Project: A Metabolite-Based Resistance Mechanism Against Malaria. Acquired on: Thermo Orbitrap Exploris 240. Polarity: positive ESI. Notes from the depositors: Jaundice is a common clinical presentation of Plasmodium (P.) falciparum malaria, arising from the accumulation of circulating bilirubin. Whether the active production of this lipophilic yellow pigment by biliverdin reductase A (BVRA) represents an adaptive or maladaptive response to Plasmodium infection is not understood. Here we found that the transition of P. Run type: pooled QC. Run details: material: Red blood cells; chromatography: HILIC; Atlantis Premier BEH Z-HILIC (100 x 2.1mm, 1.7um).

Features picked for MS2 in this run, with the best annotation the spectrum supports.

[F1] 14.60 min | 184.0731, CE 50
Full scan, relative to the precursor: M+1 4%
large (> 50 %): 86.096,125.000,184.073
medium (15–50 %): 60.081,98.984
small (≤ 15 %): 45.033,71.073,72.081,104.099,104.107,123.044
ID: Composition C5H15NO4P+; not identified further. (p = 1.00).
Fragment ions: 45.033: C2H5O+; 60.081: C3H10N+; 72.081: C4H10N+; 86.096: C5H12N+; 98.984: H4O4P+; 104.107: C5H14NO+; 125.000: C2H6O4P+; 184.073: precursor

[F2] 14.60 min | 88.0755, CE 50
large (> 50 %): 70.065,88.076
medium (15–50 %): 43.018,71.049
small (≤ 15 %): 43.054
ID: C4H10NO+; most likely C4H9NO as [M+H]+. No structure assigned. (p = 0.93).
Fragment ions: 43.018: C2H3O+; 43.054: C3H7+; 70.065: C4H8N+; 71.049: C4H7O+; 88.076: precursor
Candidates for C4H9NO [M+H]+, with the chance of each: 3-aminobutan-2-one, CC(=O)C(C)N: 19%; other: 81%

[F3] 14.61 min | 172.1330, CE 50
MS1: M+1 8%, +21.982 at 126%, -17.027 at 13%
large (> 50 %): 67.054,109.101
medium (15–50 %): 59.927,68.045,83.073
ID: Composition C9H18NO2+; not identified further. (p = 0.98).
Fragment ions: 67.054: C5H7+; 109.101: C8H13+
Candidates for C9H17NO2 [M+H]+, with the chance of each: 1-Amino-4-ethylcyclohexanecarboxylic acid, CCC1CCC(N)(C(=O)O)CC1: 28%; 1-amino-2-propan-2-ylcyclopentane-1-carboxylic acid, CC(C)C1CCCC1(N)C(=O)O: 5%; other: 67%

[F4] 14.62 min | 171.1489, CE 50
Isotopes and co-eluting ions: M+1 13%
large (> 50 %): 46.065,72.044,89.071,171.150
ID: C9H18N2O, seen as [M+H]+; assigned to 3-Cyclohexyl-1,1-dimethylurea, CN(C)C(=O)NC1CCCCC1. Likely class: Organic carbonic acids and derivatives. (p = 0.90).
Fragment ions: 46.065: C2H8N+; 72.044: C3H6NO+; 89.071: C3H9N2O+; 171.150: precursor
Candidates for C9H18N2O [M+H]+, with the chance of each: 3-Cyclohexyl-1,1-dimethylurea, CN(C)C(=O)NC1CCCCC1: 90%; other: 10%

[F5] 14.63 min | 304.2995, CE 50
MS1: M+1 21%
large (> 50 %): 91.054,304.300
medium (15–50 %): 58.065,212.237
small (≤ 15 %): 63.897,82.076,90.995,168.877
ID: Composition C21H38N+; not identified further. (p = 1.00).
Fragment ions: 58.065: C3H8N+; 91.054: C7H7+; 212.237: C14H30N+; 304.300: precursor
